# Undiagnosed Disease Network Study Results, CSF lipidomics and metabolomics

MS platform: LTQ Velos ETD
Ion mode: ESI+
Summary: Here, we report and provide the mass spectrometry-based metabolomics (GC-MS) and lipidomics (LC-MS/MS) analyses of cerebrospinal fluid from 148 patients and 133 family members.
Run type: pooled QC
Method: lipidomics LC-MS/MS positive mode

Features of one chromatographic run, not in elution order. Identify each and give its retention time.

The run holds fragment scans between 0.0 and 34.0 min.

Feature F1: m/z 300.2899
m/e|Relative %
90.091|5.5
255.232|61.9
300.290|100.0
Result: Composition C18H38NO2+; not identified further. Class: Fatty Acyls. Retention 9.82 min.
Peak formulas, by exact mass: 300.290 = C18H38NO2+ (precursor); 255.232 = C16H31O2+; 90.091 = C4H12NO+

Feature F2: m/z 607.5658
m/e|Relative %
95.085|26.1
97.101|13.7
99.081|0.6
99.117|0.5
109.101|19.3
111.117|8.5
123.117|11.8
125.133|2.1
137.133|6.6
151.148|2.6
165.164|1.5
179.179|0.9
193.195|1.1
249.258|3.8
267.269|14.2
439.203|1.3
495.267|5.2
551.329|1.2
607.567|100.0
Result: Composition C39H75O4+; not identified further. Class: Glycerolipids. Retention 25.21 min.
Peak formulas, by exact mass: 607.567 = C39H75O4+ (precursor); 267.269 = C18H35O+; 249.258 = C18H33+; 193.195 = C14H25+; 165.164 = C12H21+; 151.148 = C11H19+; 137.133 = C10H17+; 125.133 = C9H17+; 123.117 = C9H15+; 111.117 = C8H15+; 109.101 = C8H13+; 97.101 = C7H13+; 95.085 = C7H11+

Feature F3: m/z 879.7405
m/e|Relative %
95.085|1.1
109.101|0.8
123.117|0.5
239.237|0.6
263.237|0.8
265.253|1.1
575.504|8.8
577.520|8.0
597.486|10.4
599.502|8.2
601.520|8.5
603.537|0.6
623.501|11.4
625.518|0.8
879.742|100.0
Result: C55H100NaO6+; most likely C55H100O6 as [M+Na]+. No structure assigned. Class: Glycerolipids. Retention 27.67 min.
Peak formulas, by exact mass: 879.742 = C55H100NaO6+ (precursor); 623.501 = C39H68NaO4+; 603.537 = C39H71O4+; 577.520 = C37H69O4+; 575.504 = C37H67O4+; 265.253 = C18H33O+; 263.237 = C18H31O+; 239.237 = C16H31O+; 123.117 = C9H15+; 109.101 = C8H13+; 95.085 = C7H11+

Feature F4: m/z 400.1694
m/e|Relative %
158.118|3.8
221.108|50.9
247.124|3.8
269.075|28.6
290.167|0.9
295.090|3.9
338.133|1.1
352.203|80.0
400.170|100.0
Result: C21H25N3O3S, seen as [M+H]+. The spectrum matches Quetiapine Sulfoxide, O=S1c2ccccc2N=C(N2CCN(CCOCCO)CC2)c2ccccc21 (MSI level 2). (Organoheterocyclic compounds > Benzothiazepines). Retention 2.89 min.
Peak formulas, by exact mass: 400.170 = C21H26N3O3S+ (precursor); 352.203 = C21H26N3O2+; 295.090 = C17H15N2OS+; 269.075 = C15H13N2OS+; 247.124 = C17H15N2+; 221.108 = C15H13N2+; 158.118 = C8H16NO2+

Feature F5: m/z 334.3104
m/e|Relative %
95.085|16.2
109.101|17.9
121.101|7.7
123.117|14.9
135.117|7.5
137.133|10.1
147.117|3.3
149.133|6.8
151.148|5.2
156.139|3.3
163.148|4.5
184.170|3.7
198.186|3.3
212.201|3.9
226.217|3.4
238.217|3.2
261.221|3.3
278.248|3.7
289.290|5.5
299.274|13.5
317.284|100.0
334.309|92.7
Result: Composition C22H40NO+; not identified further. Retention 10.80 min.
Peak formulas, by exact mass: 334.309 = C22H40NO+ (precursor); 317.284 = C22H37O+; 299.274 = C22H35+; 289.290 = C21H37+; 163.148 = C12H19+; 151.148 = C11H19+; 149.133 = C11H17+; 137.133 = C10H17+; 135.117 = C10H15+; 123.117 = C9H15+; 121.101 = C9H13+; 109.101 = C8H13+; 95.085 = C7H11+

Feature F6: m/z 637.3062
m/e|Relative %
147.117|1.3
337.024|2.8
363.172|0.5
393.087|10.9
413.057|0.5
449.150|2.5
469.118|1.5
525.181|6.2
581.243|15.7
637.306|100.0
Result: Formula C29H48O15 ([M+H]+), rings plus double bonds: 6. No structure assigned. Retention 9.66 min.
Peak formulas, by exact mass: 637.306 = C29H49O15+ (precursor); 581.243 = C25H41O15+; 525.181 = C21H33O15+; 469.118 = C17H25O15+; 449.150 = C15H29O15+; 393.087 = C11H21O15+; 337.024 = C7H13O15+; 147.117 = C11H15+

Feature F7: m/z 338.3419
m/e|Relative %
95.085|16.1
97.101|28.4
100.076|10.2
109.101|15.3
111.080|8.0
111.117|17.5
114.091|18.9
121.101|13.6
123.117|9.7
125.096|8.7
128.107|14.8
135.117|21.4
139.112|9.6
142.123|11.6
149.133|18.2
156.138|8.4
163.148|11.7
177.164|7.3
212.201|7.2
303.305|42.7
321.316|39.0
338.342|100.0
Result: C22H44NO+; most likely C22H43NO as [M+H]+. No structure assigned. Class: Fatty Acyls. Retention 15.94 min.
Peak formulas, by exact mass: 338.342 = C22H44NO+ (precursor); 321.316 = C22H41O+; 303.305 = C22H39+; 212.201 = C13H26NO+; 177.164 = C13H21+; 163.148 = C12H19+; 156.138 = C9H18NO+; 149.133 = C11H17+; 142.123 = C8H16NO+; 139.112 = C9H15O+; 135.117 = C10H15+; 128.107 = C7H14NO+; 125.096 = C8H13O+; 123.117 = C9H15+; 121.101 = C9H13+; 114.091 = C6H12NO+; 111.117 = C8H15+; 111.080 = C7H11O+; 109.101 = C8H13+; 100.076 = C5H10NO+; 97.101 = C7H13+; 95.085 = C7H11+

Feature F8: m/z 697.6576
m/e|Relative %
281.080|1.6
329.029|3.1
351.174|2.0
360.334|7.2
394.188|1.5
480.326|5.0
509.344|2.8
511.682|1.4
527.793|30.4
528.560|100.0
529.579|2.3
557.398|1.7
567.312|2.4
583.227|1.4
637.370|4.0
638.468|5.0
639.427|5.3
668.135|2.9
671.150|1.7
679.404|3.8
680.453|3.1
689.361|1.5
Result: Lipid FA 22:1 amide (C22H43NO, [2M+Na]+); chains and positions are not fixed. Another ion of the same compound would help confirm this. Retention 13.81 min.

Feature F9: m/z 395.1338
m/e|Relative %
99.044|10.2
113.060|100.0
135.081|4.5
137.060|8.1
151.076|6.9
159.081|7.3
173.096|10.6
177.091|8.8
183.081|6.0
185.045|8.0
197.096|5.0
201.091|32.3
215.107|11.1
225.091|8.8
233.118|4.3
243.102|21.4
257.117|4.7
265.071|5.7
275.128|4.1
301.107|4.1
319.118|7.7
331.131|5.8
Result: The ion is best explained as C19H23O9+. Retention 3.17 min.
Peak formulas, by exact mass: 319.118 = C17H19O6+; 301.107 = C17H17O5+; 275.128 = C16H19O4+; 265.071 = C13H13O6+; 257.117 = C16H17O3+; 243.102 = C15H15O3+; 233.118 = C14H17O3+; 225.091 = C15H13O2+; 215.107 = C14H15O2+; 201.091 = C13H13O2+; 197.096 = C14H13O+; 185.045 = C8H9O5+; 183.081 = C13H11O+; 177.091 = C11H13O2+; 173.096 = C12H13O+; 159.081 = C11H11O+; 151.076 = C9H11O2+; 137.060 = C8H9O2+; 135.081 = C9H11O+; 113.060 = C6H9O2+; 99.044 = C5H7O2+

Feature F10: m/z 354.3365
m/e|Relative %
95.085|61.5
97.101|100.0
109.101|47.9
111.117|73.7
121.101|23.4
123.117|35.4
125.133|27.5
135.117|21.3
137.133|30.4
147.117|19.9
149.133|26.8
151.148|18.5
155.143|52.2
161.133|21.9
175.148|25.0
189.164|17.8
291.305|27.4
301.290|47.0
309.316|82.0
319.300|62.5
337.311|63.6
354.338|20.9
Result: Composition C22H44NO2+; not identified further. Retention 8.51 min.
Peak formulas, by exact mass: 354.338 = C22H44NO2+ (precursor); 337.311 = C22H41O2+; 319.300 = C22H39O+; 309.316 = C21H41O+; 301.290 = C22H37+; 291.305 = C21H39+; 189.164 = C14H21+; 175.148 = C13H19+; 161.133 = C12H17+; 155.143 = C10H19O+; 151.148 = C11H19+; 149.133 = C11H17+; 147.117 = C11H15+; 137.133 = C10H17+; 135.117 = C10H15+; 125.133 = C9H17+; 123.117 = C9H15+; 121.101 = C9H13+; 111.117 = C8H15+; 109.101 = C8H13+; 97.101 = C7H13+; 95.085 = C7H11+

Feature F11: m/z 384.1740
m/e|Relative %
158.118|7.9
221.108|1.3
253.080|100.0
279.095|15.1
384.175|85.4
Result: [M+H]+ of C21H25N3O2S: Quetiapine, OCCOCCN1CCN(C2=Nc3ccccc3Sc3ccccc32)CC1. Class: Benzothiazepines. Retention 3.73 min.
Peak formulas, by exact mass: 384.175 = C21H26N3O2S+ (precursor); 279.095 = C17H15N2S+; 253.080 = C15H13N2S+; 158.118 = C8H16NO2+
Chance of each structure for C21H25N3O2S [M+H]+: 0.93 Quetiapine, OCCOCCN1CCN(C2=Nc3ccccc3Sc3ccccc32)CC1; 0.07 not listed

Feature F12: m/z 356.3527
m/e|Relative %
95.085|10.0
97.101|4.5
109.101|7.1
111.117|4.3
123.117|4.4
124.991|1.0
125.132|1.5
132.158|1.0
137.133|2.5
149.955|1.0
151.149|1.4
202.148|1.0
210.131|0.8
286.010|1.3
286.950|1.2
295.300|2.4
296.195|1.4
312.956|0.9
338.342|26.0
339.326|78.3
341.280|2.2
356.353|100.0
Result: Tentative: Arachidoyl Ethanolamide (C22H45NO2, [M+H]+), CCCCCCCCCCCCCCCCCCCC(=O)NCCO, or a close isomer. Lipid shorthand: NAE 20:0. Chain isomers are possible. Compound class: Organic nitrogen compounds / Organonitrogen compounds. Retention 13.20 min.
Peak formulas, by exact mass: 356.353 = C22H46NO2+ (precursor); 339.326 = C22H43O2+; 338.342 = C22H44NO+; 295.300 = C20H39O+; 109.101 = C8H13+; 97.101 = C7H13+; 95.085 = C7H11+
